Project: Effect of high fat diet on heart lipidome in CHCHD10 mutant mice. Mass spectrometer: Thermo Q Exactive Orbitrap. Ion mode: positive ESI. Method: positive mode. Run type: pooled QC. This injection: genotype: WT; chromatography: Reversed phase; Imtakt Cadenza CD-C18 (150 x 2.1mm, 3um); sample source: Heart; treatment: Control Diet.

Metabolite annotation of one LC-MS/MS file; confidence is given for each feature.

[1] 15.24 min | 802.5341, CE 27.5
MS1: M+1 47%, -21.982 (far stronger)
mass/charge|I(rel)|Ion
81.070|2|
86.096|40|C5H12N+
95.085|4|C7H11+
146.981|78|C2H5NaO4P+
164.992|2|
184.073|58|
313.275|7|
597.490|8|
619.469|100|
619.548|2|
620.473|2|
743.461|12|C41H69NaO8P+
802.527|3|precursor
Result: Ion C44H78NNaO8P+, likely [M+Na]+ of C44H78NO8P; structure open. Likely class: Glycerophospholipids.

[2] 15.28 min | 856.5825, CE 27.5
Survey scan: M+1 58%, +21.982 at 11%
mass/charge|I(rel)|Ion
86.096|4|C5H12N+
184.073|100|
Result: [M+H]+ of PC 42:9, C50H82NO8P.

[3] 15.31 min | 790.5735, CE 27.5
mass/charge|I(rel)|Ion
67.054|5|C5H7+
79.054|2|
81.070|5|C6H9+
86.096|4|
91.054|3|
93.070|3|
95.085|5|C7H11+
109.101|2|
184.073|100|
649.509|13|
Result: [M+H]+ of PC O-38:7, C46H80NO7P.

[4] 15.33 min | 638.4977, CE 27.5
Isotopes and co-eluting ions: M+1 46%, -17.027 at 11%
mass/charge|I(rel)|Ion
81.070|2|
95.085|4|C7H11+
121.101|4|C9H13+
135.117|3|
227.179|3|
245.190|3|
255.174|3|
263.200|9|C17H27O2+
273.184|9|C18H25O2+
291.195|12|C18H27O3+
365.231|100|C21H33O5+
621.471|16|C37H65O7+
Result: Ion C37H68NO7+, likely [M+NH4]+ of C37H64O7; structure open.

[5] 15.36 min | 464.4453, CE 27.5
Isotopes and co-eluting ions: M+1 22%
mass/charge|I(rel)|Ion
55.055|7|C4H7+
57.070|26|C4H9+
67.054|34|C5H7+
69.070|24|C5H9+
71.086|19|C5H11+
81.070|86|C6H9+
83.085|52|C6H11+
85.101|19|C6H13+
93.070|6|C7H9+
95.085|100|C7H11+
97.101|53|C7H13+
107.085|16|C8H11+
109.101|61|C8H13+
111.080|11|C7H11O+
111.116|34|C8H15+
121.101|26|C9H13+
123.117|27|C9H15+
125.132|7|C9H17+
135.117|27|C10H15+
137.132|14|C10H17+
149.132|5|C11H17+
151.148|6|C11H19+
163.148|6|C12H19+
165.164|4|C12H21+
171.138|3|
195.174|3|
210.223|4|
222.221|65|C15H28N+
240.231|5|
241.180|4|
263.272|4|
401.414|24|C29H53+
419.425|13|C29H55O+
429.407|13|C30H53O+
447.419|80|C30H55O2+
464.443|4|precursor
Result: Ion formula C30H58NO2+; adduct and structure open.

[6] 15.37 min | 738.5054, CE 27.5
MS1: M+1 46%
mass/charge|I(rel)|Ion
55.055|6|C4H7+
57.070|5|C4H9+
67.054|16|C5H7+
69.070|12|C5H9+
79.054|11|C6H7+
81.070|25|C6H9+
83.085|15|C6H11+
91.054|17|C7H7+
93.070|13|C7H9+
95.085|23|C7H11+
97.065|5|C6H9O+
97.101|12|C7H13+
105.070|13|C8H9+
107.085|10|C8H11+
109.101|10|C8H13+
111.117|4|C8H15+
117.070|5|C9H9+
119.085|16|C9H11+
121.101|20|C9H13+
123.117|8|C9H15+
131.085|6|C10H11+
133.101|15|C10H13+
135.117|12|C10H15+
137.132|5|C10H17+
147.117|6|C11H15+
149.132|7|C11H17+
161.132|4|C12H17+
171.116|4|
184.073|99|
203.179|17|C15H23+
219.210|7|C16H27+
237.221|11|C16H29O+
269.226|5|C20H29+
311.257|100|C19H35O3+
330.278|9|C22H36NO+
597.486|80|C39H65O4+
Result: Ion formula C41H73NO8P+; adduct and structure open. Likely class: Glycerophospholipids.

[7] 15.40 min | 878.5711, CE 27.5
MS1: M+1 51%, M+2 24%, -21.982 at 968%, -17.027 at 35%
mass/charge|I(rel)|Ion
57.070|7|C4H9+
67.054|7|C5H7+
69.070|6|C5H9+
71.085|6|C5H11+
79.054|3|
81.070|14|C6H9+
83.085|5|C6H11+
85.101|4|C6H13+
86.096|9|
93.070|7|C7H9+
95.085|13|C7H11+
97.101|5|C7H13+
107.085|5|C8H11+
109.101|11|C8H13+
121.101|6|C9H13+
123.117|5|C9H15+
135.117|4|C10H15+
146.981|14|
149.133|3|
163.148|6|C12H19+
184.073|12|
239.237|5|C16H31O+
313.273|3|
601.518|100|C39H69O4+
602.518|5|
695.500|14|C40H72O7P+
Result: Ion C45H85NO13P+, likely [M+NH4]+ of C45H81O13P; structure open. Likely class: Glycerophospholipids.

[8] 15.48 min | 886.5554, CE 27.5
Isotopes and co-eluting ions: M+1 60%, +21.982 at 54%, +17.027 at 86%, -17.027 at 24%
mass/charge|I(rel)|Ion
57.034|5|C3H5O+
57.070|10|C4H9+
67.054|28|C5H7+
69.070|7|C5H9+
71.086|12|C5H11+
79.054|27|C6H7+
81.070|28|C6H9+
83.085|8|C6H11+
85.101|5|C6H13+
86.096|10|
91.054|11|C7H7+
93.070|34|C7H9+
95.085|40|C7H11+
97.101|9|C7H13+
105.070|18|C8H9+
107.085|25|C8H11+
109.101|7|C8H13+
119.085|21|C9H11+
121.101|12|C9H13+
131.085|11|C10H11+
133.102|14|
135.116|6|C10H15+
145.101|6|C11H13+
147.116|5|C11H15+
149.133|5|C11H17+
184.073|100|
185.076|23|
186.078|6|
309.277|10|C20H37O2+
323.259|17|
339.288|6|C21H39O3+
341.305|11|C21H41O3+
355.198|5|
502.328|8|C26H49NO6P+
626.520|20|
701.546|33|
Result: phosphatidylserine; PS 44:9; C50H80NO10P; [M+H]+.

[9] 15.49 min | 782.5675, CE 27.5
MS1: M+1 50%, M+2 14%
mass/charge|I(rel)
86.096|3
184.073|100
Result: Ion C44H81NO8P+, likely [M+H]+ of C44H80NO8P; structure open. Likely class: Glycerophospholipids.

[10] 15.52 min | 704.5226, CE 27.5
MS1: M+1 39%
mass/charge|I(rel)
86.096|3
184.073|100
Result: Ion C38H75NO8P+, likely [M+H]+ of C38H74NO8P; structure open. Likely class: Glycerophospholipids.

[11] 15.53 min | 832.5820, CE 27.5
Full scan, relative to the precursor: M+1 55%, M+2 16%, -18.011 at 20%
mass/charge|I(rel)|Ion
86.096|4|C5H12N+
184.073|100|
Result: Ion C48H83NO8P+, likely [M+H]+ of C48H82NO8P; structure open. Likely class: Glycerophospholipids.

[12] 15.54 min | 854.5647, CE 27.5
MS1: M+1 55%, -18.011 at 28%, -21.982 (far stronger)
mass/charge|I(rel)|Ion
67.054|3|
81.070|6|C6H9+
86.096|49|C5H12N+
95.085|3|
121.101|3|
146.981|100|C2H5NaO4P+
184.073|83|
185.075|3|
283.019|16|
284.021|3|
285.022|4|
363.289|6|C23H39O3+
489.235|3|
649.515|7|
671.499|97|
703.145|2|
795.494|6|C45H73NaO8P+
Result: Ion C48H82NNaO8P+, likely [M+Na]+ of C48H82NO8P; structure open. Likely class: Glycerophospholipids.

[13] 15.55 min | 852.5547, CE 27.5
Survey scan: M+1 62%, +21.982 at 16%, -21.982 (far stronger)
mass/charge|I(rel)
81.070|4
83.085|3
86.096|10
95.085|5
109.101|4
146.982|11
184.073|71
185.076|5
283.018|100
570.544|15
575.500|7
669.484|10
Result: No confident match or formula.

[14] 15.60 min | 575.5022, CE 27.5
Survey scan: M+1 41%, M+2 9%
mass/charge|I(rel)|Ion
55.055|6|C4H7+
57.070|62|C4H9+
67.054|53|C5H7+
69.070|30|C5H9+
71.086|59|C5H11+
79.054|14|C6H7+
81.070|86|C6H9+
83.085|43|C6H11+
85.065|3|
85.101|41|C6H13+
91.054|3|
93.070|15|C7H9+
95.085|100|C7H11+
97.101|27|C7H13+
99.117|6|C7H15+
105.070|5|C8H9+
107.085|13|C8H11+
109.101|60|C8H13+
111.117|8|C8H15+
113.096|3|
119.085|10|C9H11+
121.101|14|C9H13+
123.117|38|C9H15+
133.101|11|C10H13+
135.116|10|C10H15+
137.132|15|C10H17+
147.117|6|C11H15+
149.132|7|C11H17+
151.148|5|C11H19+
161.132|8|C12H17+
163.148|7|C12H19+
175.148|7|C13H19+
189.164|3|
239.237|11|C16H31O+
263.237|15|C18H31O+
575.503|77|precursor
Result: Ion formula C37H67O4+; adduct and structure open. Likely class: Glycerolipids.

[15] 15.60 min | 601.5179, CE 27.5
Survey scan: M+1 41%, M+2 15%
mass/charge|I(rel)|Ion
55.055|14|C4H7+
57.070|22|C4H9+
67.054|60|C5H7+
69.070|38|C5H9+
71.086|19|C5H11+
79.054|14|C6H7+
81.070|90|C6H9+
83.085|47|C6H11+
85.065|4|C5H9O+
85.101|15|C6H13+
91.054|5|C7H7+
93.070|28|C7H9+
95.085|100|C7H11+
97.065|6|C6H9O+
97.101|34|C7H13+
105.070|8|C8H9+
107.085|22|C8H11+
109.101|51|C8H13+
111.117|13|C8H15+
119.085|11|C9H11+
121.101|31|C9H13+
123.117|32|C9H15+
133.101|13|C10H13+
135.117|30|C10H15+
137.132|9|C10H17+
147.116|5|C11H15+
149.132|14|C11H17+
151.148|9|C11H19+
161.132|7|C12H17+
163.148|10|C12H19+
175.148|7|C13H19+
189.163|4|C14H21+
247.242|5|C18H31+
263.237|8|C18H31O+
265.251|15|C18H33O+
601.518|66|precursor
Result: Ion formula C39H69O4+; adduct and structure open. Likely class: Glycerolipids.

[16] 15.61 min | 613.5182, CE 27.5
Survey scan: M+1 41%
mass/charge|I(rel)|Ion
55.055|12|C4H7+
57.070|57|C4H9+
67.054|33|C5H7+
69.070|21|C5H9+
71.086|51|C5H11+
79.054|23|C6H7+
81.070|49|C6H9+
83.086|29|C6H11+
85.101|44|C6H13+
89.059|3|
91.054|32|C7H7+
93.070|22|C7H9+
95.085|64|C7H11+
97.065|7|C6H9O+
97.101|21|C7H13+
105.070|31|C8H9+
107.085|18|C8H11+
109.101|32|C8H13+
111.116|4|C8H15+
117.070|11|C9H9+
119.085|38|C9H11+
121.101|7|C9H13+
123.116|26|C9H15+
131.086|7|C10H11+
133.101|26|C10H13+
137.133|5|C10H17+
145.102|5|C11H13+
147.117|14|C11H15+
171.117|5|C13H15+
203.179|17|C15H23+
253.253|5|C17H33O+
327.289|100|C20H39O3+
381.298|5|C23H41O4+
471.044|4|
542.332|4|
613.516|19|precursor
Result: Ion formula C40H69O4+; adduct and structure open. Likely class: Glycerolipids.

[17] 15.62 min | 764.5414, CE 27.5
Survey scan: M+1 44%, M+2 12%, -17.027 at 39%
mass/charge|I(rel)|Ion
57.070|7|C4H9+
63.945|4|
67.054|6|C5H7+
69.070|4|
71.085|7|C5H11+
81.070|13|C6H9+
83.085|6|C6H11+
85.101|5|C6H13+
93.070|2|
95.085|16|C7H11+
97.101|3|
109.101|9|C8H13+
121.101|2|
123.117|8|C9H15+
135.116|2|
137.132|4|
184.073|35|
239.236|7|C16H31O+
263.236|6|C18H31O+
313.273|4|
337.272|5|C21H37O3+
575.502|100|C37H67O4+
576.505|3|
Result: PG 34:2, C40H75O10P, [M+NH4]+; phosphatidylglycerol (or its isomer BMP) by its class-specific fragments.

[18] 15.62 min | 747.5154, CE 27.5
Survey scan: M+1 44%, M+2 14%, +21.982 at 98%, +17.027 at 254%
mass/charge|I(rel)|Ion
55.055|3|
57.070|19|C4H9+
63.944|5|
67.054|15|C5H7+
69.070|9|C5H9+
71.086|20|C5H11+
79.054|3|
81.070|30|C6H9+
83.085|16|C6H11+
85.101|14|C6H13+
93.070|6|C7H9+
95.085|37|C7H11+
97.101|10|C7H13+
107.085|4|
109.101|22|C8H13+
111.117|3|
121.101|6|C9H13+
123.117|16|C9H15+
133.101|5|C10H13+
135.116|4|
137.132|9|C10H17+
147.116|3|
149.132|3|
151.148|3|
155.010|3|
161.132|3|
163.148|3|
175.148|3|
184.073|13|
239.237|11|C16H31O+
245.226|3|
263.237|8|C18H31O+
313.273|7|C19H37O3+
337.272|10|C21H37O3+
575.502|100|C37H67O4+
576.506|3|
Result: Ion C40H76O10P+, likely [M+H]+ of C40H75O10P; structure open. Likely class: Glycerophospholipids.
